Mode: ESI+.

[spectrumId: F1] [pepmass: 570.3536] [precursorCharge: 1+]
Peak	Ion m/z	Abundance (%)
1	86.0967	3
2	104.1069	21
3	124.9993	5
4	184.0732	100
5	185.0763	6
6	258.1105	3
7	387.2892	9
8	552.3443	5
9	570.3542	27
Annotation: lysophosphatidylcholine; LPC 22:5; C30H52NO7P; [M+H]+. Eluted at 7.0 min.
Annotated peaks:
  104.1069: C5H14NO+
  124.9993: C2H6O4P+
  184.0732: C5H15NO4P+
  387.2892: C25H39O3+ (C5H14NO4P lost)
  552.3443: C30H51NO6P+ (H2O lost)
  570.3542: C30H53NO7P+ precursor

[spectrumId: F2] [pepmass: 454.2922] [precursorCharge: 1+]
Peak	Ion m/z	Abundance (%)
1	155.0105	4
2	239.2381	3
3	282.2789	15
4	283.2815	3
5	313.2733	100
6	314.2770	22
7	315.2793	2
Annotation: [M+H]+ of LPE 16:0, C21H44NO7P (rule-based lipid annotation). Eluted at 7.0 min.
Annotated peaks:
  282.2789: C18H36NO+ (C3H9O6P lost)
  313.2733: C19H37O3+ (C2H8NO4P lost)

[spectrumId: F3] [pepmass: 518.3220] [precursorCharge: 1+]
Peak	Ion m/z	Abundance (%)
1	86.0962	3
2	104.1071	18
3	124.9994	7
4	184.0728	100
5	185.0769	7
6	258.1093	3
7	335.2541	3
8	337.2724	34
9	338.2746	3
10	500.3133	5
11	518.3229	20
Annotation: LPC 18:3, C26H48NO7P, [M+H]+; lysophosphatidylcholine by its class-specific fragments. Eluted at 6.5 min.
Annotated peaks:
  104.1071: C5H14NO+
  124.9994: C2H6O4P+
  184.0728: C5H15NO4P+
  337.2724: C21H37O3+ (C5H12NO4P lost)
  500.3133: C26H47NO6P+ (H2O lost)
  518.3229: C26H49NO7P+ precursor

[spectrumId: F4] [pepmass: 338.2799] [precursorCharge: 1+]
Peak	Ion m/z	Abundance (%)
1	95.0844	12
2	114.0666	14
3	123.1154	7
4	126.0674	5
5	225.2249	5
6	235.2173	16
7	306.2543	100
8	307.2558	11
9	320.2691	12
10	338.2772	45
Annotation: Composition C19H36N3O2+; not identified further. Eluted at 6.6 min.
Annotated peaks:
  95.0844: C7H11+
  114.0666: C4H8N3O+
  235.2173: C15H27N2+ (C4H9NO2 lost)
  306.2543: C18H32N3O+ (CH4O lost)
  320.2691: C19H34N3O+ (H2O lost)
  338.2772: C19H36N3O2+ precursor

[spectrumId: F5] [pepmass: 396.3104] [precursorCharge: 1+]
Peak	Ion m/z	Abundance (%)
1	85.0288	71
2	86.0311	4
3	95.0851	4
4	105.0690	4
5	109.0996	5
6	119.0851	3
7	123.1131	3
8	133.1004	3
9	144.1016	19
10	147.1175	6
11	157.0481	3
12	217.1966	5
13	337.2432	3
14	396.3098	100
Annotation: Composition C23H42NO4+; not identified further. Likely class: Fatty Acyls. Eluted at 6.6 min.
Annotated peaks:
  85.0288: C4H5O2+
  95.0851: C7H11+
  105.0690: C8H9+
  133.1004: C10H13+
  144.1016: C7H14NO2+
  147.1175: C11H15+
  217.1966: C16H25+ (C7H17NO4 lost)
  396.3098: C23H42NO4+ precursor

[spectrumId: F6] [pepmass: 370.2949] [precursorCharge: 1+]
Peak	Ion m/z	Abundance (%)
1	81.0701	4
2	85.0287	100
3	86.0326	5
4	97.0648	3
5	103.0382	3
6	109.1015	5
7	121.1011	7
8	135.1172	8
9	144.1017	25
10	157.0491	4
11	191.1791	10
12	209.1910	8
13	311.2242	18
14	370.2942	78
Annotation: Fragments are those of a acylcarnitine. Mass fits CAR 14:1, C21H39NO4, as [M+H]+. Eluted at 6.4 min.
Annotated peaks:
  85.0287: C4H5O2+
  109.1015: C8H13+
  121.1011: C9H13+
  135.1172: C10H15+
  144.1017: C7H14NO2+
  191.1791: C14H23+ (C7H17NO4 lost)
  209.1910: C14H25O+ (C7H15NO3 lost)
  311.2242: C18H31O4+ (C3H9N lost)
  370.2942: C21H40NO4+ precursor

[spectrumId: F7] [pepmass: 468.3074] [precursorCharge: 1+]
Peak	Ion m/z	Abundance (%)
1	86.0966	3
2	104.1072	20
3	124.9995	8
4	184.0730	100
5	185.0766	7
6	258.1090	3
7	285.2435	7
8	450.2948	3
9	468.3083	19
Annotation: Level 3: LPC 14:0 | C22H46NO7P | [M+H]+. Eluted at 6.4 min.
Annotated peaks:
  104.1072: C5H14NO+
  124.9995: C2H6O4P+
  184.0730: C5H15NO4P+
  285.2435: C17H33O3+ (C5H14NO4P lost)
  468.3083: C22H47NO7P+ precursor

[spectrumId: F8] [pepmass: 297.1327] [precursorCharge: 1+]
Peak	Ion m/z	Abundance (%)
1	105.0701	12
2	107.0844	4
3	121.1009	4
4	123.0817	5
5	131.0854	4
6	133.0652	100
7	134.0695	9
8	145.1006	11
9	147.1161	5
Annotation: Likely formula C15H20O6 ([M+H]+, ion C15H21O6+). Eluted at 6.0 min.
Annotated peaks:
  105.0701: C8H9+ (C7H12O6 lost)
  107.0844: C8H11+ (C7H10O6 lost)
  121.1009: C9H13+ (C6H8O6 lost)
  123.0817: C8H11O+ (C7H10O5 lost)
  133.0652: C9H9O+ (C6H12O5 lost)
  145.1006: C11H13+ (C4H8O6 lost)
  147.1161: C11H15+ (C4H6O6 lost)

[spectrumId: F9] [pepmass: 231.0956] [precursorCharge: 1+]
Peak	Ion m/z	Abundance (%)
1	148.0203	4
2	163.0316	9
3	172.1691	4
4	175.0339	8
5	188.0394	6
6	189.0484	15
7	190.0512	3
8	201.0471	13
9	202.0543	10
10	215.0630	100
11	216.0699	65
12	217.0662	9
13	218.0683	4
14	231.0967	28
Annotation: Level 4: C13H14N2S | [M+H]+. Eluted at 5.8 min.
Annotated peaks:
  148.0203: C8H6NS+ (C5H9N lost)
  163.0316: C8H7N2S+ (C5H8 lost)
  175.0339: C9H7N2S+ (C4H8 lost)
  189.0484: C10H9N2S+ (C3H6 lost)
  201.0471: C11H9N2S+ (C2H6 lost)
  215.0630: C12H11N2S+ (CH4 lost)
  231.0967: C13H15N2S+ precursor

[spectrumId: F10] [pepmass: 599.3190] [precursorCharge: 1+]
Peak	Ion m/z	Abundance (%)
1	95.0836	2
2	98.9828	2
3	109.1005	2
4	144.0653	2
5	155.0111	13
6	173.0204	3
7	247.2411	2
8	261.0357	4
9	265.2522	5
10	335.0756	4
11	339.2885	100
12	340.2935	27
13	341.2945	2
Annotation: Likely formula C27H51O12P ([M+H]+, ion C27H52O12P+). Likely class: Glycerophospholipids. Eluted at 6.9 min.
Annotated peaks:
  155.0111: C3H8O5P+
  265.2522: C18H33O+
  339.2885: C21H39O3+

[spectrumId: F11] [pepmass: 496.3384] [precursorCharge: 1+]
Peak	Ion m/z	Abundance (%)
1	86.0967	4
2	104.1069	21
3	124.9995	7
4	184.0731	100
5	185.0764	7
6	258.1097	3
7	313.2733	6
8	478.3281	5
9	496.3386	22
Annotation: Lipid: LPC 16:0 (C24H50NO7P, [M+H]+). Eluted at 7.0 min.
Annotated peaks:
  104.1069: C5H14NO+
  124.9995: C2H6O4P+
  184.0731: C5H15NO4P+
  313.2733: C19H37O3+ (C5H14NO4P lost)
  478.3281: C24H49NO6P+ (H2O lost)
  496.3386: C24H51NO7P+ precursor

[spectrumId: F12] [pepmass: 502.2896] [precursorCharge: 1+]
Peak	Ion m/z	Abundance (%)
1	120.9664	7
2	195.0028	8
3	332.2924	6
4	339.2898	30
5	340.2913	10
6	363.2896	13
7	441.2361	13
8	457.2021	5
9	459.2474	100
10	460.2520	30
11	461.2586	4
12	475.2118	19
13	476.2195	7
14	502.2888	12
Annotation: [M+Na]+ of C23H46NO7P. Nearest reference: LPE 18:1; the fit is partial. Belongs to lysophosphatidylethanolamine. Eluted at 7.1 min.
Annotated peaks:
  195.0028: C3H9NaO6P+
  441.2361: C21H39NaO6P+ (C2H7NO lost)
  459.2474: C21H41NaO7P+ (C2H5N lost)
  502.2888: C23H46NNaO7P+ precursor

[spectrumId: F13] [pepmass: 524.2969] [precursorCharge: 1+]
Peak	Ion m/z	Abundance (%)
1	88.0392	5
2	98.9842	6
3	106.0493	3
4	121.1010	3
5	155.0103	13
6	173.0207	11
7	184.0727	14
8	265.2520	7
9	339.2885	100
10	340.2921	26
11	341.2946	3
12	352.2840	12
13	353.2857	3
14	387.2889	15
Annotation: C24H46NO9P, [M+H]+: LPS 18:1 or an isomer (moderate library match). (lysophosphatidylserine). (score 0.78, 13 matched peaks). Eluted at 7.0 min.
Annotated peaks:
  88.0392: C3H6NO2+
  98.9842: H4O4P+
  106.0493: C3H8NO3+
  121.1010: C9H13+
  155.0103: C3H8O5P+
  173.0207: C3H10O6P+
  265.2520: C18H33O+
  339.2885: C21H39O3+ (C3H8NO6P lost)
  352.2840: C21H38NO3+ (C3H9O6P lost)

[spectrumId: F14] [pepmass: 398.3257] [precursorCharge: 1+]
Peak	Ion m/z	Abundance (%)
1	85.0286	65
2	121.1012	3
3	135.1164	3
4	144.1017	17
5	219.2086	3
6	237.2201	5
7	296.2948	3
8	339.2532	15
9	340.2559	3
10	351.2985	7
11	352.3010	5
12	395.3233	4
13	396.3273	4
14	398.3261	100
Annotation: [M+H]+ of CAR 16:1, C23H43NO4 (rule-based lipid annotation). Eluted at 7.0 min.
Annotated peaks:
  85.0286: C4H5O2+
  121.1012: C9H13+
  135.1164: C10H15+
  144.1017: C7H14NO2+
  237.2201: C16H29O+ (C7H15NO3 lost)
  296.2948: C19H38NO+ (C4H6O3 lost)
  339.2532: C20H35O4+ (C3H9N lost)
  398.3261: C23H44NO4+ precursor

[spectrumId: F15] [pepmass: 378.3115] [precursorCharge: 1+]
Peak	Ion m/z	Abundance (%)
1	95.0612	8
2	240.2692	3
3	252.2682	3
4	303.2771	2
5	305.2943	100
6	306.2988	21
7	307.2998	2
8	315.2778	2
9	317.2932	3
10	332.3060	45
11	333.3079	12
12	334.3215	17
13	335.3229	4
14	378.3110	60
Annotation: Likely formula C22H39N3O2 ([M+H]+, ion C22H40N3O2+). Likely class: Carboxylic acids and derivatives. Eluted at 6.1 min.
Possible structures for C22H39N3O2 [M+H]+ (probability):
  CCCCCCCCCCCCCCCC1NC(C(=O)O)Cc2[nH]cnc21 (in silico): 0.19
  something else: 0.81
Annotated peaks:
  95.0612: C5H7N2+
  305.2943: C20H37N2+ (C2H3NO2 lost)
  332.3060: C21H38N3+ (CH2O2 lost)
  334.3215: C21H40N3+ (CO2 lost)
  378.3110: C22H40N3O2+ precursor

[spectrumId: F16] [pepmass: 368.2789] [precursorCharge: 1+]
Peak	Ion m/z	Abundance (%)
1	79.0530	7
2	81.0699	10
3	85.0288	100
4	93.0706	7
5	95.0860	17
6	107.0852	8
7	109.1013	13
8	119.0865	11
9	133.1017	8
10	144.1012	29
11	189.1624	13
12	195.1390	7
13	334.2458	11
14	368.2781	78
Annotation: Composition C21H38NO4+; not identified further. Likely class: Fatty Acyls. Eluted at 6.1 min.
Annotated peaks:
  79.0530: C6H7+
  81.0699: C6H9+
  85.0288: C4H5O2+
  93.0706: C7H9+
  95.0860: C7H11+
  107.0852: C8H11+
  109.1013: C8H13+
  119.0865: C9H11+
  133.1017: C10H13+
  144.1012: C7H14NO2+
  189.1624: C14H21+ (C7H17NO4 lost)
  195.1390: C12H19O2+ (C9H19NO2 lost)
  368.2781: C21H38NO4+ precursor

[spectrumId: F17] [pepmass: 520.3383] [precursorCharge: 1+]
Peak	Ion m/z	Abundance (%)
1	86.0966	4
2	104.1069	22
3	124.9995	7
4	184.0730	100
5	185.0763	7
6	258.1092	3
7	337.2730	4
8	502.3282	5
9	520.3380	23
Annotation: Fragments are those of a lysophosphatidylcholine. Mass fits LPC 18:2, C26H50NO7P, as [M+H]+. The chain is known only by its carbons and double bonds. Eluted at 6.8 min.
Annotated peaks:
  104.1069: C5H14NO+
  124.9995: C2H6O4P+
  184.0730: C5H15NO4P+
  502.3282: C26H49NO6P+ (H2O lost)
  520.3380: C26H51NO7P+ precursor

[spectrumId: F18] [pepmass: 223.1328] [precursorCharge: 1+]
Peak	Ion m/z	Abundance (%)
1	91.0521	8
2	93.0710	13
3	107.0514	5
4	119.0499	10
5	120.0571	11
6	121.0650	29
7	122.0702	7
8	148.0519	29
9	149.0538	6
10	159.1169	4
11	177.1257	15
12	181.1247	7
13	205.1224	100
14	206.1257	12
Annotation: Likely formula C13H18O3 ([M+H]+, ion C13H19O3+). Eluted at 6.2 min.
Possible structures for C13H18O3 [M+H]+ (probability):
  1-(2,6-dihydroxy-4-pentylphenyl)ethanone, CCCCCc1cc(O)c(C(C)=O)c(O)c1: 0.05
  2-hydroxy-3-methyl-5-(3-methylbutyl)benzoic acid, Cc1cc(CCC(C)C)cc(C(=O)O)c1O: 0.04
  1-(2,4-dihydroxy-3-pentylphenyl)ethanone, CCCCCc1c(O)ccc(C(C)=O)c1O: 0.03
  something else: 0.88
Annotated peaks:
  93.0710: C7H9+ (C6H10O3 lost)
  119.0499: C8H7O+ (C5H12O2 lost)
  121.0650: C8H9O+ (C5H10O2 lost)
  159.1169: C12H15+ (CH2O2 + H2O lost)
  205.1224: C13H17O2+ (H2O lost)

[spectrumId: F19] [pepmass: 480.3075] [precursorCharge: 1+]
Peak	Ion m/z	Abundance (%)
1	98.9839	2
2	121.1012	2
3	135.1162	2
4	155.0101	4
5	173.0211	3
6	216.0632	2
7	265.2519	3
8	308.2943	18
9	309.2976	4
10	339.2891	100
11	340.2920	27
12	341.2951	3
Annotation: Fragments are those of a lysophosphatidylethanolamine. Mass fits LPE 18:1, C23H46NO7P, as [M+H]+. Eluted at 7.1 min.
Annotated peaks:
  308.2943: C20H38NO+ (C3H9O6P lost)
  339.2891: C21H39O3+ (C2H8NO4P lost)

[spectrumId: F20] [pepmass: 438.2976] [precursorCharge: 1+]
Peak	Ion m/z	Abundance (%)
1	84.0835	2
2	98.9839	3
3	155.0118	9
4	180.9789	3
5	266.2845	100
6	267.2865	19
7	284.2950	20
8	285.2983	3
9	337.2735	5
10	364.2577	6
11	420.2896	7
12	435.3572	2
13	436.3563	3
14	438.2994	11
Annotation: Likely formula C21H44NO6P ([M+H]+, ion C21H45NO6P+). Likely class: Glycerophospholipids. Eluted at 7.2 min.
Annotated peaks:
  266.2845: C18H36N+ (C3H9O6P lost)
  284.2950: C18H38NO+ (C3H7O5P lost)
  337.2735: C21H37O3+ (H8NO3P lost)
  420.2896: C21H43NO5P+ (H2O lost)
  438.2994: C21H45NO6P+ precursor

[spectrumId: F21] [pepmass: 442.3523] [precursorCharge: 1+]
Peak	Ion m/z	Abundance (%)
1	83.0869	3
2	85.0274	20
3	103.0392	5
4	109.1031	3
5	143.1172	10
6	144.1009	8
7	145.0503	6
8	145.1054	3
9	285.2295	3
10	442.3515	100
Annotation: Fragments are those of a acylcarnitine. Mass fits CAR 18:1;O, C25H47NO5, as [M+H]+. Eluted at 6.9 min.
Annotated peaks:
  83.0869: C6H11+
  85.0274: C4H5O2+
  103.0392: C4H7O3+
  144.1009: C7H14NO2+
  145.0503: C6H9O4+
  442.3515: C25H48NO5+ precursor

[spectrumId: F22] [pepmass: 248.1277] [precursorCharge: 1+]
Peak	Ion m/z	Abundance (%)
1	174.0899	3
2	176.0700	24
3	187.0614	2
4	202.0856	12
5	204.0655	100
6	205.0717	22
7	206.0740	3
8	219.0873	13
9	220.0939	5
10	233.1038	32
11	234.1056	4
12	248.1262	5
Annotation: Likely formula C14H17NO3 ([M+H]+, ion C14H18NO3+). Eluted at 5.6 min.
Annotated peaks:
  176.0700: C10H10NO2+ (C4H8O lost)
  202.0856: C12H12NO2+ (C2H6O lost)
  204.0655: C11H10NO3+ (C3H8 lost)
  248.1262: C14H18NO3+ precursor

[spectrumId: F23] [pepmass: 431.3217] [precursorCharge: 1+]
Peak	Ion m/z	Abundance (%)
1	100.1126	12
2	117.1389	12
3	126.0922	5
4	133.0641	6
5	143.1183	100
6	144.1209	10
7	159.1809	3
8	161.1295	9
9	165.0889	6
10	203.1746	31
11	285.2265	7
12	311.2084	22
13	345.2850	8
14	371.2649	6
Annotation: Likely formula C21H42N4O5 ([M+H]+, ion C21H43N4O5+). Eluted at 5.8 min.
Annotated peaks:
  100.1126: C6H14N+
  117.1389: C6H17N2+
  126.0922: C7H12NO+
  133.0641: C9H9O+
  143.1183: C7H15N2O+
  161.1295: C7H17N2O2+
  203.1746: C10H23N2O2+
  285.2265: C14H29N4O2+ (C7H14O3 lost)
  345.2850: C17H37N4O3+ (C4H6O2 lost)
  371.2649: C18H35N4O4+ (C3H8O lost)

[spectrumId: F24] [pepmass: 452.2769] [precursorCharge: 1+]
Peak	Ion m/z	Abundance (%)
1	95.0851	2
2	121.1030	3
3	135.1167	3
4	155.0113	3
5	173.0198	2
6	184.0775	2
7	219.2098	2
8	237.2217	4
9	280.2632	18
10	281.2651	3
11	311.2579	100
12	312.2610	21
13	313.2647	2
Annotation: Fragments are those of a lysophosphatidylethanolamine. Mass fits LPE 16:1, C21H42NO7P, as [M+H]+. Eluted at 6.5 min.
Annotated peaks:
  280.2632: C18H34NO+ (C3H9O6P lost)
  311.2579: C19H35O3+ (C2H8NO4P lost)

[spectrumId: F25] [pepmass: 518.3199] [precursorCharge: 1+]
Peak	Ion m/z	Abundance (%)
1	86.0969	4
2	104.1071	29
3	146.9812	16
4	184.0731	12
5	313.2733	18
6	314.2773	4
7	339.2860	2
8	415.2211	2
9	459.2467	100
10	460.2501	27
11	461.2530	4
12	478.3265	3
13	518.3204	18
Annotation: Tentative: LPC 16:0 (C24H50NO7P, [M+Na]+). Compound class: lysophosphatidylcholine. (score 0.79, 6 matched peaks). Eluted at 7.0 min.
Annotated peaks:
  86.0969: C5H12N+
  104.1071: C5H14NO+
  146.9812: C2H5NaO4P+
  313.2733: C19H37O3+
  415.2211: C19H37NaO6P+ (C5H13NO lost)
  459.2467: C21H41NaO7P+ (C3H9N lost)
  518.3204: C24H50NNaO7P+ precursor

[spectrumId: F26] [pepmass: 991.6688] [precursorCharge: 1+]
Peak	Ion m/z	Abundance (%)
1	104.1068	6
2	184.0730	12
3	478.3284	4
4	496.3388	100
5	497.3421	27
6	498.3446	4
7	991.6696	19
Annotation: Composition C48H101N2O14P2+; not identified further. Likely class: Glycerophospholipids. Eluted at 7.0 min.
Annotated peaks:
  104.1068: C5H14NO+
  184.0730: C5H15NO4P+
  991.6696: C48H101N2O14P2+ precursor

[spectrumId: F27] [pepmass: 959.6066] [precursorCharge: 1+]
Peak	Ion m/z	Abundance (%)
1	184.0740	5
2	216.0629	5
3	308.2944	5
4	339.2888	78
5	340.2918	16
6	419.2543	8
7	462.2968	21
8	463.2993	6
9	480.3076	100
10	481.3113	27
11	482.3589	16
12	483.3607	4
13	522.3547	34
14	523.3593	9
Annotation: Composition C46H93N2O14P2+; not identified further. Likely class: Glycerophospholipids. Eluted at 7.1 min.
Annotated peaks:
  184.0740: C5H15NO4P+
  216.0629: C5H15NO6P+
  308.2944: C20H38NO+
  339.2888: C21H39O3+

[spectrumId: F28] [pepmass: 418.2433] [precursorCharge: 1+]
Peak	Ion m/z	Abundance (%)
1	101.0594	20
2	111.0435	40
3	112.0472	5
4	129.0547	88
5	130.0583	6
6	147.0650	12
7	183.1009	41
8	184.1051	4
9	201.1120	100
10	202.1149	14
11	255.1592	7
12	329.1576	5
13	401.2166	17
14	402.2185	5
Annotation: Composition C20H36NO8+; not identified further. Eluted at 6.1 min.
Annotated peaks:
  101.0594: C5H9O2+
  111.0435: C6H7O2+
  129.0547: C6H9O3+
  147.0650: C6H11O4+
  183.1009: C10H15O3+
  201.1120: C10H17O4+
  255.1592: C14H23O4+ (C6H13NO4 lost)
  329.1576: C16H25O7+ (C4H11NO lost)
  401.2166: C20H33O8+ (NH3 lost)

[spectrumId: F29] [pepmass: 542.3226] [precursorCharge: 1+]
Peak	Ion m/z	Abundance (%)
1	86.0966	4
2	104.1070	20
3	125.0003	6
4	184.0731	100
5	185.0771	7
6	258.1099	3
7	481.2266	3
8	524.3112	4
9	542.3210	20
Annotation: [M+H]+ of LPC 20:5, C28H48NO7P (rule-based lipid annotation). Eluted at 6.5 min.
Annotated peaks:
  104.1070: C5H14NO+
  125.0003: C2H6O4P+
  184.0731: C5H15NO4P+
  524.3112: C28H47NO6P+ (H2O lost)
  542.3210: C28H49NO7P+ precursor

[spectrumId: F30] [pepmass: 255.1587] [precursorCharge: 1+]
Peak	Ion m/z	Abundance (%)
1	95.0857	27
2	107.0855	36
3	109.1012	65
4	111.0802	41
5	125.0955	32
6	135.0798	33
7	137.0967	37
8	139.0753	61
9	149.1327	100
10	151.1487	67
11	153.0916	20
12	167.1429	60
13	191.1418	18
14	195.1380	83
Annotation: Composition C14H23O4+; not identified further. Eluted at 5.5 min.
Annotated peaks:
  95.0857: C7H11+ (C7H12O4 lost)
  107.0855: C8H11+ (C6H12O4 lost)
  109.1012: C8H13+ (C6H10O4 lost)
  111.0802: C7H11O+ (C7H12O3 lost)
  125.0955: C8H13O+ (C6H10O3 lost)
  135.0798: C9H11O+ (C5H12O3 lost)
  137.0967: C9H13O+ (C5H10O3 lost)
  139.0753: C8H11O2+ (C6H12O2 lost)
  149.1327: C11H17+ (C3H6O4 lost)
  151.1487: C11H19+ (C3H4O4 lost)
  153.0916: C9H13O2+ (C5H10O2 lost)
  167.1429: C11H19O+ (C3H4O3 lost)
  191.1418: C13H19O+ (CH2O2 + H2O lost)
  195.1380: C12H19O2+ (C2H4O2 lost)

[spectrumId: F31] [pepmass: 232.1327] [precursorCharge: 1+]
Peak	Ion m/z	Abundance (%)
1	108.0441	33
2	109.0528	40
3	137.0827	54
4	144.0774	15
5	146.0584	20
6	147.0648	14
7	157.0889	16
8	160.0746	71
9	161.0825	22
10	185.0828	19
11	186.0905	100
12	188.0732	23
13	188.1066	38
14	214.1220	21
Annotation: Likely formula C14H17NO2 ([M+H]+, ion C14H18NO2+). Eluted at 5.5 min.
Possible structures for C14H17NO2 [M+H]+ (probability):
  3-(4-ethoxyanilino)cyclohex-2-en-1-one, CCOc1ccc(NC2=CC(=O)CCC2)cc1: 0.30
  2-[(4-ethoxyanilino)methylidene]cyclopentan-1-one, CCOc1ccc(NC=C2CCCC2=O)cc1: 0.06
  something else: 0.64
Annotated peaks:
  108.0441: C6H6NO+ (C8H12O lost)
  160.0746: C10H10NO+ (C4H8O lost)
  186.0905: C12H12NO+ (C2H6O lost)
  188.1066: C12H14NO+ (C2H4O lost)
  214.1220: C14H16NO+ (H2O lost)

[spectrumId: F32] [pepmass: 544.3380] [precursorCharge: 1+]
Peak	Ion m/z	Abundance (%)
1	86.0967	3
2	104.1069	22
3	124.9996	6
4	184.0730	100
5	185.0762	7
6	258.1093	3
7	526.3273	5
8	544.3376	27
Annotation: LPC 20:4, C28H50NO7P, [M+H]+; lysophosphatidylcholine by its class-specific fragments. Double-bond position and branching are not determined. Eluted at 6.8 min.
Annotated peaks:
  104.1069: C5H14NO+
  124.9996: C2H6O4P+
  184.0730: C5H15NO4P+
  526.3273: C28H49NO6P+ (H2O lost)
  544.3376: C28H51NO7P+ precursor

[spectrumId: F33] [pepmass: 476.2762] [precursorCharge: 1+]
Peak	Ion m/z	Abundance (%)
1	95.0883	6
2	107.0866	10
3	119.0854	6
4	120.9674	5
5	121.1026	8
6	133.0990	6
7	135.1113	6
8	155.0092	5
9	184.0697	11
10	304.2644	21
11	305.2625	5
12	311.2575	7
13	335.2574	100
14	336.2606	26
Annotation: Composition C23H43NO7P+; not identified further. Likely class: Glycerophospholipids. Eluted at 6.5 min.
Annotated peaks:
  107.0866: C8H11+
  119.0854: C9H11+
  120.9674: C2H2O4P+
  121.1026: C9H13+
  155.0092: C3H8O5P+
  304.2644: C20H34NO+ (C3H9O6P lost)
  311.2575: C19H35O3+ (C4H8NO4P lost)
  335.2574: C21H35O3+ (C2H8NO4P lost)

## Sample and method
Source given for the study: food metagenome
Acquired on: maXis
Preparation in this study: Standard ethanol extraction; C18 reversed-phase UHPLC on a Bruker maXis Impact, positive-mode LC-MS/MS.
Sample metadata: method: C18 RP-UHPLC, positive mode, maXis Impact; extract: ethanol; material: chicken and gravy baby food
Title: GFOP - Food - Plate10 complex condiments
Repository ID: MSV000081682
